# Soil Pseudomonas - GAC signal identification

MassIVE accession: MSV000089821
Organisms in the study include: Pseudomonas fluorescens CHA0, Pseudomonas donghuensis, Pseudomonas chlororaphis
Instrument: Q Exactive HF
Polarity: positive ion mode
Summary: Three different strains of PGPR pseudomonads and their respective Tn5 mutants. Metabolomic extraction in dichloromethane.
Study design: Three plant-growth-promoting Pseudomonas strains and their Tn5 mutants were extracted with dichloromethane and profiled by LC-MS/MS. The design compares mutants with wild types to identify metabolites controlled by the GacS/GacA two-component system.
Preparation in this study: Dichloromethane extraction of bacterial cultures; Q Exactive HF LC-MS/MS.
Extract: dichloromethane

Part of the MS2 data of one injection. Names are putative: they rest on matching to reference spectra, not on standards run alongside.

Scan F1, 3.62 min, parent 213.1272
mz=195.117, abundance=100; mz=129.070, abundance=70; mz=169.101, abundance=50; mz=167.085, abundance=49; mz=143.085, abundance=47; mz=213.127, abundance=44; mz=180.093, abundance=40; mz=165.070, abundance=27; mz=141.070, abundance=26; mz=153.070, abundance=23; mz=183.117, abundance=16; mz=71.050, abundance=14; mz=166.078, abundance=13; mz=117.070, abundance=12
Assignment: Composition C15H17O+; not identified further. Estimated probability 1.00.
Peak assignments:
- m/z 71.050 C4H7O+
- m/z 117.070 C9H9+
- m/z 129.070 C10H9+
- m/z 141.070 C11H9+
- m/z 143.085 C11H11+
- m/z 153.070 C12H9+
- m/z 165.070 C13H9+
- m/z 166.078 C13H10+•
- m/z 167.085 C13H11+
- m/z 169.101 C13H13+
- m/z 180.093 C14H12+•
- m/z 183.117 C14H15+
- m/z 195.117 C15H15+
- m/z 213.127 C15H17O+ precursor

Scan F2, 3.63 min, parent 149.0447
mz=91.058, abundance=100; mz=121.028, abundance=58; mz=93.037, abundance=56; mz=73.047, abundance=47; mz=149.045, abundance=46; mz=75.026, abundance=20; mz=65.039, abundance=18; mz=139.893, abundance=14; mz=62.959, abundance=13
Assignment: Not annotated.

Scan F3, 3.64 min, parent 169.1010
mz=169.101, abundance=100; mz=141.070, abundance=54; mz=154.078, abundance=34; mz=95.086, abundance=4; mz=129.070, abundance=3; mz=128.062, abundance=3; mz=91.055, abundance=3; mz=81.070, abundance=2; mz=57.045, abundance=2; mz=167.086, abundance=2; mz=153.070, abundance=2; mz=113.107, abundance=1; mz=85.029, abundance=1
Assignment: Composition C13H13+; not identified further. Estimated probability 1.00.
Peak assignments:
- m/z 81.070 C6H9+
- m/z 91.055 C7H7+
- m/z 129.070 C10H9+
- m/z 141.070 C11H9+
- m/z 154.078 C12H10+•
- m/z 169.101 C13H13+ precursor

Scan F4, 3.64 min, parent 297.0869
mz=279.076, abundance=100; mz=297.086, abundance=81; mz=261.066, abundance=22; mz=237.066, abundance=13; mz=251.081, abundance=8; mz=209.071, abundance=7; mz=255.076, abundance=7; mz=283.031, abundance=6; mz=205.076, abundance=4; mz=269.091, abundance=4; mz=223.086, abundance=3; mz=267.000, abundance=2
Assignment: C16H13N2O4+; most likely C16H12N2O4 as [M+H]+. No structure assigned. Estimated probability 0.95.
Chance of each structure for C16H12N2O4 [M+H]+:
- 3,8-diacetyl-1,10-dihydro-1,10-phenanthroline-4,7-dione, CC(=O)c1c[nH]c2c(ccc3c(=O)c(C(C)=O)c[nH]c32)c1=O (0.05)
- 1-(3-acetyl-1,4-dihydroxyphenazin-2-yl)ethanone, CC(=O)c1c(C(C)=O)c(O)c2nc3ccccc3nc2c1O (0.04)
- 1,9-diacetyl-2-aminophenoxazin-3-one, CC(=O)c1c2nc3c(C(C)=O)cccc3oc-2cc(=O)c1N (0.03)
- not listed (0.88)
Peak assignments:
- m/z 205.076 C14H9N2+
- m/z 209.071 C13H9N2O+
- m/z 237.066 C14H9N2O2+
- m/z 251.081 C15H11N2O2+
- m/z 255.076 C14H11N2O3+
- m/z 261.066 C16H9N2O2+
- m/z 279.076 C16H11N2O3+
- m/z 297.086 C16H13N2O4+ precursor

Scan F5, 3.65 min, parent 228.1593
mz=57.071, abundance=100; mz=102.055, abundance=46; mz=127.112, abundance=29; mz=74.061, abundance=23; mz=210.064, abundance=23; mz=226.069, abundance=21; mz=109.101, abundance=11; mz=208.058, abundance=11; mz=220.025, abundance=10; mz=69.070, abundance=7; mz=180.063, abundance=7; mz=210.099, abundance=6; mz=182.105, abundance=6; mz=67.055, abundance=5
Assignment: C12H22NO3+; most likely C12H21NO3 as [M+H]+. No structure assigned. Class: Carboxylic acids and derivatives. Estimated probability 0.94.
Chance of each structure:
- C8-homoserine lactone, CCCCCCCC(=O)NC1CCOC1=O as [M+H]+ (0.30)
- N-(octanoyl)-homoserine, CCCCCCCC(=O)NC(CCO)C(=O)O as [M+H-H2O]+ (0.04)
- not listed (0.66)
Peak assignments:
- m/z 57.071 C4H9+
- m/z 67.055 C5H7+
- m/z 69.070 C5H9+
- m/z 74.061 C3H8NO+
- m/z 102.055 C4H8NO2+
- m/z 109.101 C8H13+
- m/z 127.112 C8H15O+

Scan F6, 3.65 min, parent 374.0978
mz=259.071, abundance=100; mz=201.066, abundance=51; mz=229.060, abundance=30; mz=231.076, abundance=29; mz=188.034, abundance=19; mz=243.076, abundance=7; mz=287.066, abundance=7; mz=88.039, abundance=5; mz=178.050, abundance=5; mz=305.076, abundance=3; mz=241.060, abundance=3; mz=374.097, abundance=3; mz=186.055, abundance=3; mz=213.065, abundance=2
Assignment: C17H16N3O7+; most likely C17H15N3O7 as [M+H]+. No structure assigned. Estimated probability 0.81.
Peak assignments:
- m/z 88.039 C3H6NO2+
- m/z 178.050 C9H8NO3+
- m/z 188.034 C10H6NO3+
- m/z 201.066 C11H9N2O2+
- m/z 229.060 C12H9N2O3+
- m/z 231.076 C12H11N2O3+
- m/z 259.071 C13H11N2O4+
- m/z 287.066 C14H11N2O5+
- m/z 374.097 C17H16N3O7+ precursor

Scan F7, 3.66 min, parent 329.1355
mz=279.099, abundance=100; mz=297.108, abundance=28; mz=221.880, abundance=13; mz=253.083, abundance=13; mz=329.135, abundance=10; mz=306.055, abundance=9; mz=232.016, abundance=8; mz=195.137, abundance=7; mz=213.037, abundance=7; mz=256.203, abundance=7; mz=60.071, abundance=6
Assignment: Composition C17H22NaO5+; not identified further. This ion alone may not settle the call. Estimated probability 0.96.
Peak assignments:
- m/z 253.083 C14H14NaO3+
- m/z 329.135 C17H22NaO5+ precursor

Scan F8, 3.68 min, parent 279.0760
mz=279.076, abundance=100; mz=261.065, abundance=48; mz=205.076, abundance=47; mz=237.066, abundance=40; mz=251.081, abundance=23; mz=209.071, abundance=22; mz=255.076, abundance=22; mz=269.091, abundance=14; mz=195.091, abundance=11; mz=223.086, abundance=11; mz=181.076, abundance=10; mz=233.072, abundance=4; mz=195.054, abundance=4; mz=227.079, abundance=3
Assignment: Composition C16H11N2O3+; not identified further. Estimated probability 0.97.
Peak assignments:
- m/z 181.076 C12H9N2+
- m/z 195.091 C13H11N2+
- m/z 205.076 C14H9N2+
- m/z 209.071 C13H9N2O+
- m/z 223.086 C14H11N2O+
- m/z 233.072 C15H9N2O+
- m/z 237.066 C14H9N2O2+
- m/z 261.065 C16H9N2O2+
- m/z 279.076 C16H11N2O3+ precursor

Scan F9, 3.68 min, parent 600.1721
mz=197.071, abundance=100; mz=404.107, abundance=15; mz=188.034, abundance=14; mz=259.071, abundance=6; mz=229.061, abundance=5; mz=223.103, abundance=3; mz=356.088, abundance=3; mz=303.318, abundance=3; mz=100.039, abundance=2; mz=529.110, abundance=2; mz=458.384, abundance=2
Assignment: No annotation.

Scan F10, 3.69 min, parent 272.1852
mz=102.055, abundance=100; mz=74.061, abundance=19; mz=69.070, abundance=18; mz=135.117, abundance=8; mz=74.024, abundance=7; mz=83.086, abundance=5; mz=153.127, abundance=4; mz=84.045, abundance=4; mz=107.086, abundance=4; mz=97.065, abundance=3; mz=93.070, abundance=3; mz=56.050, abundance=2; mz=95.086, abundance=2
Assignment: Neutral formula C14H25NO4 ([M+H]+); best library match 3-hydroxy-C10-homoserine lactone, SMILES C(CCCCCC)C(O)CC(=O)NC1CCOC1=O. Belongs to Organic acids and derivatives > Carboxylic acids and derivatives.
Peak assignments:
- m/z 56.050 C3H6N+
- m/z 69.070 C5H9+
- m/z 74.024 C2H4NO2+
- m/z 74.061 C3H8NO+
- m/z 83.086 C6H11+
- m/z 84.045 C4H6NO+
- m/z 93.070 C7H9+
- m/z 95.086 C7H11+
- m/z 97.065 C6H9O+
- m/z 102.055 C4H8NO2+ (*NC1CCOC1=O)
- m/z 107.086 C8H11+
- m/z 135.117 C10H15+
- m/z 153.127 C10H17O+

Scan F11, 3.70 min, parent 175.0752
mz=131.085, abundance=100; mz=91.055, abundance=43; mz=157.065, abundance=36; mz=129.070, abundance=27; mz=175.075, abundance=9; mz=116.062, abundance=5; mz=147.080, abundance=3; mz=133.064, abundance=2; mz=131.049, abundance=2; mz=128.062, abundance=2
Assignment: Composition C11H11O2+; not identified further. Estimated probability 1.00.
Peak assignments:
- m/z 91.055 C7H7+
- m/z 129.070 C10H9+
- m/z 131.085 C10H11+
- m/z 157.065 C11H9O+
- m/z 175.075 C11H11O2+ precursor

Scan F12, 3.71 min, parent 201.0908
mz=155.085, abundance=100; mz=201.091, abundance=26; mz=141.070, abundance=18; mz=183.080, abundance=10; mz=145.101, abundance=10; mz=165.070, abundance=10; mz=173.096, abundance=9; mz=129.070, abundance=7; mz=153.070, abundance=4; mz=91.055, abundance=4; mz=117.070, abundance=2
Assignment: Composition C13H13O2+; not identified further. Estimated probability 1.00.
Peak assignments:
- m/z 129.070 C10H9+
- m/z 141.070 C11H9+
- m/z 145.101 C11H13+
- m/z 155.085 C12H11+
- m/z 165.070 C13H9+
- m/z 173.096 C12H13O+
- m/z 183.080 C13H11O+
- m/z 201.091 C13H13O2+ precursor
